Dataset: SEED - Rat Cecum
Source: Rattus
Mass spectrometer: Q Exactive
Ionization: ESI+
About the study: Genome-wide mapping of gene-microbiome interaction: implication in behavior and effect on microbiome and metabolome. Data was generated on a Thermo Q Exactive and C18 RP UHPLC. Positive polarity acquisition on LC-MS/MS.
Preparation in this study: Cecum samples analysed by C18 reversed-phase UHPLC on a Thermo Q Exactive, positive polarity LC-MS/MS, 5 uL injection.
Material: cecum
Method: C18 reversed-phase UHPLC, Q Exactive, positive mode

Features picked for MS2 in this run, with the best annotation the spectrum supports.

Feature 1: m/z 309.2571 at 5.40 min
{"moz": [309.257, 145.101, 149.133, 215.180, 201.164, 199.148, 147.117, 213.164, 107.086, 161.133, 159.117, 227.179, 95.085, 109.101, 81.070, 105.070, 123.044, 121.101], "intensity": [100.0, 55.2, 22.2, 12.6, 11.6, 8.7, 8.3, 6.9, 6.7, 6.3, 6.3, 6.0, 5.8, 4.9, 4.7, 4.5, 3.7, 3.7], "ann": ["C23H33+ precursor", "C11H13+", "C11H17+", "C16H23+ (C7H10 lost)", "C15H21+", "C15H19+", "C11H15+", "C16H21+ (C7H12 lost)", "C8H11+", "C12H17+", "C12H15+", "C17H23+ (C6H10 lost)", "C7H11+", "C8H13+", "C6H9+", "C8H9+", "", "C9H13+"]}
Assignment: Ion formula C23H33+; adduct and structure open. Possibly formed in the source.

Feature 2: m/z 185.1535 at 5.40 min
{"moz": [69.070, 111.117, 84.960, 185.154, 157.122, 139.112, 120.965, 87.081, 55.055, 97.102, 70.074, 112.120, 73.065, 115.112, 57.070, 101.060, 162.008, 87.044], "intensity": [100.0, 56.8, 11.7, 11.5, 9.5, 8.1, 5.9, 5.6, 4.5, 3.9, 2.3, 2.0, 2.0, 1.5, 1.3, 1.2, 1.2, 1.2], "ann": ["C5H9+", "C8H15+ (C3H6O2 lost)", "", "C11H21O2+ precursor", "C9H17O2+ (C2H4 lost)", "C9H15O+ (C2H6O lost)", "", "C5H11O+ (C6H10O lost)", "C4H7+", "", "", "", "", "", "", "", "", ""]}
Assignment: Ion formula C11H21O2+; adduct and structure open.

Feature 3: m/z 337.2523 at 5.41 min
{"moz": [337.253, 319.242, 209.132, 255.174, 309.258, 227.143, 295.163, 237.163, 145.101, 81.070, 225.164, 143.086, 211.148, 107.086, 183.117, 95.085, 223.149, 229.159], "intensity": [100.0, 32.2, 24.0, 20.6, 16.2, 16.1, 14.1, 13.9, 11.5, 9.1, 8.1, 7.8, 7.7, 7.4, 7.2, 7.1, 7.1, 4.5], "ann": ["C24H33O+ precursor", "C24H31+ (H2O lost)", "C16H17+", "C18H23O+ (C6H10 lost)", "C23H33+ (CO lost)", "C16H19O+", "", "C18H21+", "C11H13+", "C6H9+", "C17H21+", "C11H11+", "C16H19+", "C8H11+", "C14H15+", "C7H11+", "C17H19+", "C16H21O+"]}
Assignment: Ion formula C24H33O+; adduct and structure open.

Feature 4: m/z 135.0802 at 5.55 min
{"moz": [107.085, 135.080, 91.054, 105.070, 79.054, 121.089, 108.089, 93.070, 107.049, 109.065, 67.055, 65.039], "intensity": [100.0, 40.9, 16.7, 14.4, 10.2, 7.4, 4.9, 4.4, 4.1, 2.5, 1.3, 1.1], "ann": ["C8H11+ (CO lost)", "C9H11O+ precursor", "C7H7+ (C2H4O lost)", "C8H9+ (CH2O lost)", "C6H7+ (C3H4O lost)", "", "", "C7H9+ (C2H2O lost)", "C7H7O+ (C2H4 lost)", "", "", ""]}
Assignment: C9H11O+; most likely C9H10O as [M+H]+. No structure assigned. Class: Benzene and substituted derivatives.
Chance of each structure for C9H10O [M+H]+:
- 3,4-Dimethylbenzaldehyde, Cc1ccc(C=O)cc1C, p=15%
- 2,4-Dimethylbenzaldehyde, Cc1ccc(C=O)c(C)c1, p=7%
- 3,5-Dimethylbenzaldehyde, Cc1cc(C)cc(C=O)c1, p=4%
- something else, p=74%

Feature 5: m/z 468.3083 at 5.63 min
{"moz": [184.073, 104.107, 86.096, 468.307, 60.081, 125.000, 145.978], "intensity": [100.0, 95.7, 22.3, 13.8, 4.0, 3.8, 3.3], "ann": ["C5H15NO4P+", "C5H14NO+", "C5H12N+", "C22H47NO7P+ precursor", "C3H10N+", "", ""]}
Assignment: Lipid: LPC 14:0 (C22H46NO7P, [M+H]+). The spectrum gives chain length, not branching or attachment site.

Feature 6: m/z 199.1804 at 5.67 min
{"moz": [74.097, 117.959, 100.076, 199.180, 91.054, 135.970, 158.155], "intensity": [100.0, 33.9, 25.1, 24.4, 23.8, 10.2, 9.0], "ann": ["C4H12N+", "", "C5H10NO+ (C6H13N lost)", "C11H23N2O+ precursor", "C7H7+", "", "C9H20NO+ (C2H3N lost)"]}
Assignment: C11H23N2O+; most likely C11H22N2O as [M+H]+. No structure assigned. Class: Organic carbonic acids and derivatives.
Chance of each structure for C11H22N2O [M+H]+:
- 3-cyclohexyl-1,1-diethylurea, CCN(CC)C(=O)NC1CCCCC1, p=38%
- something else, p=62%

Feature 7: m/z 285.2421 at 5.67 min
{"moz": [285.242, 57.070, 71.086, 95.086, 81.070, 226.932, 93.916, 70.090], "intensity": [100.0, 13.7, 12.9, 11.3, 10.3, 6.9, 6.3, 5.7], "ann": ["C17H33O3+ precursor", "C4H9+", "C5H11+", "C7H11+", "C6H9+", "", "", ""]}
Assignment: C17H33O3+; most likely C17H32O3 as [M+H]+. No structure assigned.
Chance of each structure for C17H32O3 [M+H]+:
- 2-tetradecyloxirane-2-carboxylic acid, CCCCCCCCCCCCCCC1(C(=O)O)CO1, p=18%
- Methyl 4-oxohexadecanoate, CCCCCCCCCCCCC(=O)CCC(=O)OC, p=3%
- something else, p=79%

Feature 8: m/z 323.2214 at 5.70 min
{"moz": [123.044, 305.210, 163.074, 277.218, 306.215, 95.086, 124.047, 137.059, 191.063, 67.054], "intensity": [100.0, 53.8, 8.4, 3.7, 3.6, 3.1, 2.7, 2.5, 2.4, 2.1], "ann": ["C7H7O2+", "C19H29O3+ (H2O lost)", "", "", "", "", "", "", "", ""]}
Assignment: C19H31O4+; most likely C19H30O4 as [M+H]+. No structure assigned.
Chance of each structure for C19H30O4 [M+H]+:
- O=C(O)CCCCCCCCCCCCc1cc(O)cc(O)c1 (in silico), p=17%
- something else, p=83%

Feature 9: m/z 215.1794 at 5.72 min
{"moz": [215.179, 133.101, 159.117, 119.086, 105.070, 145.101, 95.086, 107.086, 121.101, 173.132, 109.101, 81.070, 151.938, 147.117, 93.070, 131.086, 91.054, 135.116], "intensity": [100.0, 14.2, 13.6, 10.7, 10.4, 10.4, 10.2, 9.5, 8.8, 8.4, 5.6, 5.4, 5.2, 4.9, 4.3, 2.0, 1.4, 1.4], "ann": ["C16H23+ precursor", "C10H13+ (C6H10 lost)", "C12H15+ (C4H8 lost)", "C9H11+ (C7H12 lost)", "C8H9+", "C11H13+ (C5H10 lost)", "C7H11+", "C8H11+", "C9H13+ (C7H10 lost)", "C13H17+ (C3H6 lost)", "C8H13+", "C6H9+", "", "C11H15+ (C5H8 lost)", "C7H9+", "C10H11+ (C6H12 lost)", "C7H7+", "C10H15+ (C6H8 lost)"]}
Assignment: Ion formula C16H23+; adduct and structure open.

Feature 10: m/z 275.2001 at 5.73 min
{"moz": [275.200, 133.101, 95.086, 147.117, 161.133, 257.191, 107.085, 215.180, 119.085, 105.070, 121.101, 93.070, 109.101, 81.070, 159.117, 67.055, 145.101, 79.054], "intensity": [100.0, 43.6, 31.3, 29.3, 26.7, 26.5, 25.3, 24.1, 23.9, 20.5, 18.7, 17.3, 17.1, 16.9, 14.2, 8.1, 8.1, 8.0], "ann": ["C18H27O2+ precursor", "C10H13+", "C7H11+", "C11H15+", "C12H17+", "C18H25O+ (H2O lost)", "C8H11+", "C16H23+ (C2H4O2 lost)", "C9H11+", "C8H9+", "C9H13+", "C7H9+", "C8H13+", "C6H9+", "C12H15+", "C5H7+", "C11H13+", "C6H7+"]}
Assignment: Ion formula C18H27O2+; adduct and structure open. Class: Fatty Acyls.

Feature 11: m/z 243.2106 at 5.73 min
{"moz": [243.211, 95.086, 147.117, 187.148, 135.117, 81.070, 149.133, 133.101, 161.132, 107.086, 109.101, 173.133, 93.070, 105.070, 159.117, 201.164, 121.101, 119.086], "intensity": [100.0, 14.8, 14.6, 12.7, 12.5, 12.3, 11.2, 11.0, 8.8, 8.8, 8.2, 8.2, 6.0, 5.8, 5.7, 5.5, 5.5, 5.0], "ann": ["C18H27+ precursor", "C7H11+", "C11H15+ (C7H12 lost)", "C14H19+ (C4H8 lost)", "C10H15+", "C6H9+", "C11H17+ (C7H10 lost)", "C10H13+", "C12H17+ (C6H10 lost)", "C8H11+", "C8H13+", "C13H17+ (C5H10 lost)", "C7H9+", "C8H9+", "C12H15+ (C6H12 lost)", "C15H21+ (C3H6 lost)", "C9H13+", "C9H11+"]}
Assignment: Ion formula C18H27+; adduct and structure open.

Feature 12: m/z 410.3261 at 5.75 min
{"moz": [238.253, 357.278, 256.263, 392.257], "intensity": [100.0, 22.8, 22.2, 14.2], "ann": ["C16H32N+", "C24H37O2+ (2 H2O + NH3 lost)", "C16H34NO+", ""]}
Assignment: Ion formula C24H44NO4+; adduct and structure open.

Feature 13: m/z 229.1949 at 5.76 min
{"moz": [229.195, 133.101, 173.133, 95.086, 147.117, 135.117, 159.117, 81.070, 187.148, 121.101, 105.070, 119.085, 107.086, 93.070, 145.101, 211.148, 149.132, 201.164], "intensity": [100.0, 12.5, 11.9, 10.0, 9.1, 8.9, 8.4, 8.1, 7.9, 7.9, 7.7, 7.6, 7.2, 5.9, 4.9, 4.5, 4.2, 3.6], "ann": ["C17H25+ precursor", "C10H13+ (C7H12 lost)", "C13H17+ (C4H8 lost)", "C7H11+", "C11H15+ (C6H10 lost)", "C10H15+ (C7H10 lost)", "C12H15+ (C5H10 lost)", "C6H9+", "C14H19+ (C3H6 lost)", "C9H13+", "C8H9+", "C9H11+", "C8H11+", "C7H9+", "C11H13+ (C6H12 lost)", "", "C11H17+ (C6H8 lost)", "C15H21+ (C2H4 lost)"]}
Assignment: Ion formula C17H25+; adduct and structure open.

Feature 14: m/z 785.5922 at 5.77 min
{"moz": [357.279, 339.269, 358.283, 215.181, 135.117, 247.169, 221.154, 229.197, 189.164, 147.118, 195.138, 95.086, 81.070, 161.132, 156.101, 321.262, 243.211, 600.914], "intensity": [100.0, 19.0, 15.0, 6.6, 6.4, 5.6, 4.8, 4.5, 4.4, 4.4, 3.9, 3.7, 3.7, 3.6, 3.6, 3.2, 3.0, 3.0], "ann": ["C24H37O2+", "C24H35O+", "", "", "C10H15+", "C16H23O2+", "C14H21O2+", "", "C14H21+", "C11H15+", "", "", "", "", "", "", "", ""]}
Assignment: Ion formula C48H81O8+; adduct and structure open. Class: Steroids and steroid derivatives.
Chance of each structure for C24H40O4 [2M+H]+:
- Deoxycholic acid, CC(CCC(=O)O)C1CCC2C3CCC4CC(O)CCC4(C)C3CC(O)C12C, p=30%
- something else, p=70%

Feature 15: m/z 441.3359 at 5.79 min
{"moz": [233.154, 187.148, 300.261, 201.164, 299.258, 95.086, 121.101, 189.164, 119.086, 109.102, 107.086, 145.101, 203.179, 177.163, 175.148, 161.133, 441.334, 149.133], "intensity": [100.0, 88.2, 32.3, 31.0, 27.6, 26.8, 25.9, 25.8, 24.3, 24.2, 23.3, 20.8, 20.2, 19.4, 18.9, 11.9, 11.8, 11.4], "ann": ["C15H21O2+", "C14H19+", "", "C15H21+", "C18H35O3+", "C7H11+", "C9H13+", "C14H21+", "C9H11+", "C8H13+", "C8H11+", "C11H13+", "C15H23+", "C13H21+", "C13H19+", "C12H17+", "C29H45O3+ precursor", "C11H17+"]}
Assignment: Ion formula C29H45O3+; adduct and structure open.

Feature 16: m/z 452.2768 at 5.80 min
{"moz": [311.258, 62.060, 155.011, 312.259, 69.070, 429.209, 83.086, 280.263, 311.291, 237.220, 81.070, 93.070, 121.101, 411.200, 95.086, 99.027, 130.944, 181.870], "intensity": [100.0, 23.4, 16.5, 11.5, 7.8, 7.7, 7.6, 6.4, 5.3, 4.9, 4.2, 4.2, 3.8, 3.6, 3.5, 3.2, 2.9, 2.8], "ann": ["C19H35O3+", "C2H8NO+", "C3H8O5P+", "", "C5H9+", "", "C6H11+", "C18H34NO+", "", "C16H29O+", "C6H9+", "C7H9+", "", "", "", "", "", ""]}
Assignment: LPE 16:1, C21H42NO7P, [M+H]+; lysophosphatidylethanolamine by its class-specific fragments.

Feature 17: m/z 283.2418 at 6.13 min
{"moz": [283.242, 173.132, 135.116, 95.085, 175.148, 227.180, 159.117, 147.117, 201.164, 119.086, 121.101, 189.164, 105.070, 109.101, 145.102, 149.133, 187.147, 133.101], "intensity": [100.0, 12.8, 9.0, 6.3, 6.3, 6.1, 6.0, 5.9, 5.3, 5.2, 5.2, 4.9, 4.7, 4.4, 4.0, 3.9, 3.7, 3.6], "ann": ["C21H31+ precursor", "C13H17+", "C10H15+", "C7H11+", "C13H19+", "C17H23+ (C4H8 lost)", "C12H15+", "C11H15+", "C15H21+ (C6H10 lost)", "C9H11+", "C9H13+", "C14H21+ (C7H10 lost)", "C8H9+", "C8H13+", "C11H13+", "C11H17+", "C14H19+ (C7H12 lost)", "C10H13+"]}
Assignment: Ion formula C21H31+; adduct and structure open.

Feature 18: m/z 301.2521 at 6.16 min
{"moz": [301.252, 283.242, 189.163, 135.117, 147.117, 161.133, 173.133, 95.085, 107.085, 149.133, 201.164, 159.117, 133.101, 81.070, 121.101, 187.148, 109.101, 175.148], "intensity": [100.0, 79.0, 39.4, 36.9, 34.1, 29.5, 26.6, 21.5, 20.6, 19.4, 19.4, 18.4, 18.2, 16.9, 16.8, 16.2, 15.9, 15.0], "ann": ["C21H33O+ precursor", "C21H31+ (H2O lost)", "C14H21+", "C10H15+", "C11H15+", "C12H17+", "C13H17+", "C7H11+", "C8H11+", "C11H17+", "C15H21+", "C12H15+", "C10H13+", "C6H9+", "C9H13+", "C14H19+", "C8H13+", "C13H19+"]}
Assignment: Ion formula C21H33O+; adduct and structure open. Class: Steroids and steroid derivatives.

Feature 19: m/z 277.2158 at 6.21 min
{"moz": [277.216, 121.101, 135.117, 93.070, 67.055, 107.086, 79.054, 81.070, 95.086, 149.133, 105.070, 109.101, 159.117, 137.096, 131.085, 151.112, 112.078, 264.157], "intensity": [100.0, 94.0, 49.2, 29.7, 21.7, 21.2, 18.9, 10.1, 8.5, 6.8, 6.5, 6.5, 5.8, 5.0, 4.6, 4.1, 4.0, 4.0], "ann": ["C18H29O2+ precursor", "C9H13+", "C10H15+", "C7H9+", "C5H7+", "C8H11+", "C6H7+", "C6H9+", "C7H11+", "C11H17+", "C8H9+", "C8H13+", "C12H15+", "C9H13O+", "C10H11+", "C10H15O+", "", ""]}
Assignment: Ion formula C18H29O2+; adduct and structure open. Class: Fatty Acyls.

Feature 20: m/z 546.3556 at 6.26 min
{"moz": [184.073, 104.107, 86.096, 124.999, 451.966, 268.291, 413.371, 430.228, 162.001, 141.928, 420.295, 51.927], "intensity": [100.0, 86.4, 13.8, 5.1, 4.7, 4.2, 4.1, 4.1, 4.0, 3.8, 3.7, 3.1], "ann": ["C5H15NO4P+", "C5H14NO+", "C5H12N+", "C2H6O4P+", "", "", "", "", "", "", "", ""]}
Assignment: Fragments are those of a lysophosphatidylcholine. Mass fits LPC 20:3, C28H52NO7P, as [M+H]+. The chain is known only by its carbons and double bonds.
